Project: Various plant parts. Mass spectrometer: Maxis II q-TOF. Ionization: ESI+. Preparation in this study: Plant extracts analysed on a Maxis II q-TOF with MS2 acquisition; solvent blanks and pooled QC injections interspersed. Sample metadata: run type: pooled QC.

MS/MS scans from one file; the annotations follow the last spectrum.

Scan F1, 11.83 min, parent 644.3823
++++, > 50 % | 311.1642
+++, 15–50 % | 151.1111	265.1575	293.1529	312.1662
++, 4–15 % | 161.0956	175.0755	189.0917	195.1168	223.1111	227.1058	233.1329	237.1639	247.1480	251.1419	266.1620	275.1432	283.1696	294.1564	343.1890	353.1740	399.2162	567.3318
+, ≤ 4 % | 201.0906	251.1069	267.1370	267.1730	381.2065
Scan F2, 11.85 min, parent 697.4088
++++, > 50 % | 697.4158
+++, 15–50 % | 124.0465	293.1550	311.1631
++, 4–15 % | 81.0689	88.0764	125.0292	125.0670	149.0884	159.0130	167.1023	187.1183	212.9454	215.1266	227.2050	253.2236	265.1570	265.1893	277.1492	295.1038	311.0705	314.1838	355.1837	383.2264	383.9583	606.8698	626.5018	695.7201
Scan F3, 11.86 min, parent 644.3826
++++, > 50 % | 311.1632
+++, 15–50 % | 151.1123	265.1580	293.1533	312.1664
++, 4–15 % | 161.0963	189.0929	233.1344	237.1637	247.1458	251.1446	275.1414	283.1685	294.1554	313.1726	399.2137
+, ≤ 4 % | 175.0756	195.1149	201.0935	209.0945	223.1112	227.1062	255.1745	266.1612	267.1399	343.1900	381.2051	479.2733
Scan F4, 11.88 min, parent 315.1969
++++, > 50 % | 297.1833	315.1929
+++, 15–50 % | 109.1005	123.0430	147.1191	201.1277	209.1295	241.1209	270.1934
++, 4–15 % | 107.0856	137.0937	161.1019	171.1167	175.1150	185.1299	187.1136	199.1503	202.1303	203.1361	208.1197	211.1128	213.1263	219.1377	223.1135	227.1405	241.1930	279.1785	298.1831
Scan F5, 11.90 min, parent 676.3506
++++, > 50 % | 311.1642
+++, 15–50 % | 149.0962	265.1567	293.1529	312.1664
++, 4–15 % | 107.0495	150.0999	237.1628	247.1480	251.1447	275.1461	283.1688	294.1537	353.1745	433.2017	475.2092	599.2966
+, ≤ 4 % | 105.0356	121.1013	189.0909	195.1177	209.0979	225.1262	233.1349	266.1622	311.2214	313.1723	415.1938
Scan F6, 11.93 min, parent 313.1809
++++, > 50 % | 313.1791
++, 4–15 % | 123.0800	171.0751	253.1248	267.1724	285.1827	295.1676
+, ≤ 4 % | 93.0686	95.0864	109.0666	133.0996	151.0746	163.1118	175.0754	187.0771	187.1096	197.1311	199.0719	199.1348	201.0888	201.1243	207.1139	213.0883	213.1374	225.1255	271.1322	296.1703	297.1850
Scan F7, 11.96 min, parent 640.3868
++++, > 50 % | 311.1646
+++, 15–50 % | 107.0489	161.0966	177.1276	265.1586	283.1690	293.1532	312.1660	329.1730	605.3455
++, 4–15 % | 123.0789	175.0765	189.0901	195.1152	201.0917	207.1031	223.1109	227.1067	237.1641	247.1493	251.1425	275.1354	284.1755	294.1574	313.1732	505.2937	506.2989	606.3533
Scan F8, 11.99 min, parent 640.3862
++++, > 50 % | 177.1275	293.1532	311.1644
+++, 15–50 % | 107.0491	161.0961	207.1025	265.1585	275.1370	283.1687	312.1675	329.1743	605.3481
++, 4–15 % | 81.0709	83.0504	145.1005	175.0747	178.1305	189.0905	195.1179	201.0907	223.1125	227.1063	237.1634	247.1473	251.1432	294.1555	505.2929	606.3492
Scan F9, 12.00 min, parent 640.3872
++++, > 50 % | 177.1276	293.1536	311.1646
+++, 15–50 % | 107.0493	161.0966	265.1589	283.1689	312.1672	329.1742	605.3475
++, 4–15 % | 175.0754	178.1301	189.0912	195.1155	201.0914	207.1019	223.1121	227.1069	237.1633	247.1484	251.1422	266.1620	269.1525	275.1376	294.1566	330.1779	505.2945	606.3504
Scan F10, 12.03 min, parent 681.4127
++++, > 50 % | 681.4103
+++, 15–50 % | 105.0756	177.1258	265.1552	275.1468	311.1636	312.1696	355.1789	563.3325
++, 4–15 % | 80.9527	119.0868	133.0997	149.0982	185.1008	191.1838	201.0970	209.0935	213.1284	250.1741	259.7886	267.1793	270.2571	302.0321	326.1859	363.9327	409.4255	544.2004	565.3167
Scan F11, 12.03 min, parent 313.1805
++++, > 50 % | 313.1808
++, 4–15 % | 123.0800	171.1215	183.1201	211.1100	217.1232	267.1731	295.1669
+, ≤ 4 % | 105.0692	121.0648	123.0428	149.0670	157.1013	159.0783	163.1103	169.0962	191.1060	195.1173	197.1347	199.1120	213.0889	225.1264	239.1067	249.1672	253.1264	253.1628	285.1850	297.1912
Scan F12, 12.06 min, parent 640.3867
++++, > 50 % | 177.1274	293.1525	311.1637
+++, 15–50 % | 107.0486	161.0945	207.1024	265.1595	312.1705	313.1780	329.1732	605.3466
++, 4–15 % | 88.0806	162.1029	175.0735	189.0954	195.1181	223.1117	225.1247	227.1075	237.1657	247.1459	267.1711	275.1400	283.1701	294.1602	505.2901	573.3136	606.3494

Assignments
F1 (644.3823): C36H54NO9+; most likely C36H50O9 as [M+NH4]+. No structure assigned.
Assigned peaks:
  567.3318: C34H47O7+
  399.2162: C24H31O5+
  353.1740: C22H25O4+
  343.1890: C21H27O4+
  311.1642: C20H23O3+
  293.1529: C20H21O2+
  283.1696: C19H23O2+
  275.1432: C20H19O+
  265.1575: C19H21O+
  251.1419: C18H19O+
  247.1480: C19H19+
  237.1639: C18H21+
  233.1329: C18H17+
  227.1058: C15H15O2+
  223.1111: C16H15O+
  195.1168: C15H15+
  189.0917: C12H13O2+
  175.0755: C11H11O2+
  161.0956: C11H13O+
  151.1111: C10H15O+
F2 (697.4088): No annotation.
F3 (644.3826): C36H54NO9+; most likely C36H50O9 as [M+NH4]+. No structure assigned. (p = 0.99).
Assigned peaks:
  399.2137: C24H31O5+
  311.1632: C20H23O3+
  293.1533: C20H21O2+
  283.1685: C19H23O2+
  275.1414: C20H19O+
  265.1580: C19H21O+
  251.1446: C18H19O+
  247.1458: C19H19+
  237.1637: C18H21+
  233.1344: C18H17+
  161.0963: C11H13O+
  151.1123: C10H15O+
F4 (315.1969): Composition C20H27O3+; not identified further. (p = 0.90).
Ranked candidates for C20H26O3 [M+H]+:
  4-Oxoretinoic acid, CC(C=CC1=C(C)C(=O)CCC1(C)C)=CC=CC(C)=CC(=O)O, p=12%
  something else, p=88%
Assigned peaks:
  315.1929: precursor
  297.1833: C20H25O2+
  241.1930: C18H25+
  241.1209: C16H17O2+
  227.1405: C16H19O+
  219.1377: C14H19O2+
  213.1263: C15H17O+
  211.1128: C15H15O+
  209.1295: C16H17+
  201.1277: C14H17O+
  187.1136: C13H15O+
  185.1299: C14H17+
  171.1167: C13H15+
  123.0430: C7H7O2+
  109.1005: C8H13+
  107.0856: C8H11+
F5 (676.3506): C39H50NO9+; most likely C39H46O9 as [M+NH4]+. No structure assigned.
Assigned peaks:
  599.2966: C37H43O7+
  475.2092: C29H31O6+
  433.2017: C27H29O5+
  353.1745: C22H25O4+
  311.1642: C20H23O3+
  293.1529: C20H21O2+
  283.1688: C19H23O2+
  275.1461: C13H23O6+
  265.1567: C19H21O+
  251.1447: C18H19O+
  247.1480: C19H19+
  237.1628: C18H21+
  149.0962: C10H13O+
  107.0495: C7H7O+
F6 (313.1809): Composition C20H25O3+; not identified further.
Assigned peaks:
  313.1791: precursor
  295.1676: C20H23O2+
  285.1827: C19H25O2+
  271.1322: C17H19O3+
  267.1724: C19H23O+
  225.1255: C16H17O+
  213.0883: C14H13O2+
  201.0888: C13H13O2+
  199.1348: C11H19O3+
  197.1311: C15H17+
  187.1096: C13H15O+
  187.0771: C12H11O2+
  175.0754: C11H11O2+
  163.1118: C11H15O+
  151.0746: C9H11O2+
  133.0996: C10H13+
  123.0800: C8H11O+
  95.0864: C7H11+
  93.0686: C7H9+
F7 (640.3868): C37H54NO8+; most likely C37H50O8 as [M+NH4]+. No structure assigned.
Assigned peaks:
  605.3455: C37H49O7+
  506.2989: C35H40NO2+
  505.2937: C32H41O5+
  329.1730: C20H25O4+
  311.1646: C20H23O3+
  293.1532: C20H21O2+
  283.1690: C19H23O2+
  265.1586: C19H21O+
  251.1425: C18H19O+
  247.1493: C19H19+
  237.1641: C18H21+
  227.1067: C15H15O2+
  223.1109: C16H15O+
  201.0917: C13H13O2+
  195.1152: C15H15+
  189.0901: C12H13O2+
  177.1276: C12H17O+
  175.0765: C11H11O2+
  161.0966: C11H13O+
  123.0789: C8H11O+
  107.0489: C7H7O+
F8 (640.3862): C37H54NO8+; most likely C37H50O8 as [M+NH4]+. No structure assigned.
Assigned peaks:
  605.3481: C37H49O7+
  505.2929: C32H41O5+
  329.1743: C20H25O4+
  311.1644: C20H23O3+
  293.1532: C20H21O2+
  283.1687: C19H23O2+
  265.1585: C19H21O+
  251.1432: C18H19O+
  247.1473: C19H19+
  237.1634: C18H21+
  227.1063: C15H15O2+
  223.1125: C16H15O+
  207.1025: C12H15O3+
  201.0907: C13H13O2+
  195.1179: C15H15+
  189.0905: C12H13O2+
  177.1275: C12H17O+
  175.0747: C11H11O2+
  161.0961: C11H13O+
  145.1005: C11H13+
  107.0491: C7H7O+
  83.0504: C5H7O+
  81.0709: C6H9+
F9 (640.3872): C37H54NO8+; most likely C37H50O8 as [M+NH4]+. No structure assigned. Likely class: Prenol lipids. (p = 0.99).
Assigned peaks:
  605.3475: C37H49O7+
  505.2945: C32H41O5+
  329.1742: C20H25O4+
  311.1646: C20H23O3+
  293.1536: C20H21O2+
  283.1689: C19H23O2+
  269.1525: C18H21O2+
  265.1589: C19H21O+
  251.1422: C18H19O+
  247.1484: C19H19+
  237.1633: C18H21+
  227.1069: C15H15O2+
  223.1121: C16H15O+
  207.1019: C12H15O3+
  201.0914: C13H13O2+
  195.1155: C15H15+
  189.0912: C12H13O2+
  177.1276: C12H17O+
  175.0754: C11H11O2+
  161.0966: C11H13O+
  107.0493: C7H7O+
F10 (681.4127): Composition C39H57N2O8+; not identified further. This ion alone may not settle the call. (p = 0.93).
Assigned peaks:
  681.4103: precursor
  565.3167: C34H45O7+
  355.1789: C24H23N2O+
  311.1636: C20H23O3+
  275.1468: C13H23O6+
  267.1793: C12H27O6+
  213.1284: C15H17O+
  177.1258: C12H17O+
  133.0997: C10H13+
  119.0868: C9H11+
F11 (313.1805): Composition C20H25O3+; not identified further. (p = 0.94).
Assigned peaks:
  313.1808: precursor
  295.1669: C20H23O2+
  285.1850: C19H25O2+
  267.1731: C19H23O+
  239.1067: C16H15O2+
  225.1264: C16H17O+
  217.1232: C14H17O2+
  213.0889: C14H13O2+
  211.1100: C15H15O+
  199.1120: C14H15O+
  195.1173: C15H15+
  191.1060: C12H15O2+
  163.1103: C11H15O+
  159.0783: C11H11O+
  157.1013: C12H13+
  123.0800: C8H11O+
  123.0428: C7H7O2+
  121.0648: C8H9O+
  105.0692: C8H9+
F12 (640.3867): C37H54NO8+; most likely C37H50O8 as [M+NH4]+. No structure assigned.
Assigned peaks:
  605.3466: C37H49O7+
  573.3136: C36H45O6+
  505.2901: C32H41O5+
  329.1732: C20H25O4+
  313.1780: C20H25O3+
  311.1637: C20H23O3+
  293.1525: C20H21O2+
  283.1701: C19H23O2+
  275.1400: C20H19O+
  267.1711: C19H23O+
  265.1595: C19H21O+
  247.1459: C19H19+
  237.1657: C18H21+
  227.1075: C15H15O2+
  225.1247: C16H17O+
  223.1117: C16H15O+
  207.1024: C12H15O3+
  195.1181: C15H15+
  177.1274: C12H17O+
  175.0735: C11H11O2+
  161.0945: C11H13O+
  107.0486: C7H7O+
